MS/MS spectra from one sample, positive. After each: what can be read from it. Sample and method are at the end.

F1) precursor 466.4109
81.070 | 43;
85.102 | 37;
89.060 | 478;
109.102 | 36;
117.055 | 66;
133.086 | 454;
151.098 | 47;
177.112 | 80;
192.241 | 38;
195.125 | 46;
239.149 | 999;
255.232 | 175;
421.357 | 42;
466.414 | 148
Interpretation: Main product ions: 255.232 C16H31O2+, 239.149 C10H23O6+, 151.098 C6H15O4+, 117.055 C5H9O3+, 81.070 C6H9+. Likely formula C25H52O6 ([M+NH4]+, ion C25H56NO6+). Likely class: Organooxygen compounds. Observed at 11.2 min.
Candidates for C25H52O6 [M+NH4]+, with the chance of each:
  CCCCCCCCCCCCCCCOCCOCCOCCOCCOCCO, p=0.44
  not listed, p=0.56

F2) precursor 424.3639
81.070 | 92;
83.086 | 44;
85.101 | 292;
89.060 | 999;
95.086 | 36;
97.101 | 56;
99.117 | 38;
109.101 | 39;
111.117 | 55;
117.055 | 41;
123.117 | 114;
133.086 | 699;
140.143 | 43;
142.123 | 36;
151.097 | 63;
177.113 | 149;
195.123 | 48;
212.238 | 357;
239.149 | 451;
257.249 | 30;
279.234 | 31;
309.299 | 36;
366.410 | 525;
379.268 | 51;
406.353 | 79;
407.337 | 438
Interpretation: Fragments: 407.337 C22H47O6+, 239.149 C10H23O6+. The ion is C22H50NO6+. Likely class: Organooxygen compounds. Observed at 10.8 min.

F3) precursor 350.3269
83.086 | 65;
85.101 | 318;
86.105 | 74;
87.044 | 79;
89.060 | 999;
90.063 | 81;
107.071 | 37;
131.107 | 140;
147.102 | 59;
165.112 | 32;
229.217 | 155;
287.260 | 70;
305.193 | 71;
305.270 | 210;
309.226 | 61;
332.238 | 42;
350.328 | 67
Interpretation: Fragments: 305.270 C17H37O4+, 131.107 C7H15O2+, 85.101 C6H13+. Likely formula C19H40O4 ([M+NH4]+, ion C19H44NO4+). Observed at 10.7 min.

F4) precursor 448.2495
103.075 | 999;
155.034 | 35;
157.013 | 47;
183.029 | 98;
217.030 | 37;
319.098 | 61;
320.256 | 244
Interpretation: No confident match or formula. Observed at 10.7 min.

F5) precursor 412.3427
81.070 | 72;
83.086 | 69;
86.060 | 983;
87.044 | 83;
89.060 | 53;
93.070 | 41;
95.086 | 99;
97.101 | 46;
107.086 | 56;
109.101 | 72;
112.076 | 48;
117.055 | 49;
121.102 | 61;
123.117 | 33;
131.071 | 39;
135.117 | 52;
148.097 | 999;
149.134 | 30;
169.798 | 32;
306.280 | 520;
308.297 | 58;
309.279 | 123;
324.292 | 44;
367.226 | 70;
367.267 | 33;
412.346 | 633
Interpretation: Assigned ions: 309.279 C20H37O2+, 148.097 C6H14NO3+, 86.060 C4H8NO+. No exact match. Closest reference: FA 18:1 amide of gamma-aminobutyric acid ([M+H]+ 368.3159), shifted by +44.0262 (+C2H4O). Formula C24H45NO4, [M+H]+. Treat the relationship as a lead only. Observed at 11.2 min.

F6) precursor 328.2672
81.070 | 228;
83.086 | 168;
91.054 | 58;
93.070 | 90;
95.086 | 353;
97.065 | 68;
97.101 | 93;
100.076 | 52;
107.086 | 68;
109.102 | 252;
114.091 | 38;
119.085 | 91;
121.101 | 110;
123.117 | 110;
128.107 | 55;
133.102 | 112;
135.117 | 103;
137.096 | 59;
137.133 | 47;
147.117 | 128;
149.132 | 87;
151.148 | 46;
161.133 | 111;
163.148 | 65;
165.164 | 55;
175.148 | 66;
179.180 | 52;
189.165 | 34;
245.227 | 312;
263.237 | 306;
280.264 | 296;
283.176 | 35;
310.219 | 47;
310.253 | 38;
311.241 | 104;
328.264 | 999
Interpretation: No confident match or formula. Observed at 11.1 min.

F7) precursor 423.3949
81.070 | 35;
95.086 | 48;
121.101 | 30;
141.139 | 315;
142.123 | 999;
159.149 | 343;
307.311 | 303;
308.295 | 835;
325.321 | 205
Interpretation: Main product ions: 308.295 C20H38NO+, 159.149 C8H19N2O+, 142.123 C8H16NO+, 141.139 C8H17N2+. The ion is C26H51N2O2+. Likely class: Fatty Acyls. Observed at 10.7 min.

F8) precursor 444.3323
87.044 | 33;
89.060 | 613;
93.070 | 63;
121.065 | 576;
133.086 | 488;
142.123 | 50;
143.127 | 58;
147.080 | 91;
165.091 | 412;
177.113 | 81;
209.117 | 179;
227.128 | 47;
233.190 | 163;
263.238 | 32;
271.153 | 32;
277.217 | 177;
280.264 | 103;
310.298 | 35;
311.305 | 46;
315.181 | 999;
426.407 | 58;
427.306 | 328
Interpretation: Fragment formulas: 427.306 C24H43O6+, 315.181 C16H27O6+, 165.091 C10H13O2+, 121.065 C8H9O+. The ion is C24H46NO6+. Likely class: Benzene and substituted derivatives. Observed at 10.7 min.

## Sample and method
Source given for the study: environmental samples
Mass spectrometer: Q Exactive
Study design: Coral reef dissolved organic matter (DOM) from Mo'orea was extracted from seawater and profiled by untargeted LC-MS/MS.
Material: seawater DOM (PPL extract)
Setting: coral reef, Mo'orea
Method: Q Exactive LC-MS/MS, PPL extract
Dataset: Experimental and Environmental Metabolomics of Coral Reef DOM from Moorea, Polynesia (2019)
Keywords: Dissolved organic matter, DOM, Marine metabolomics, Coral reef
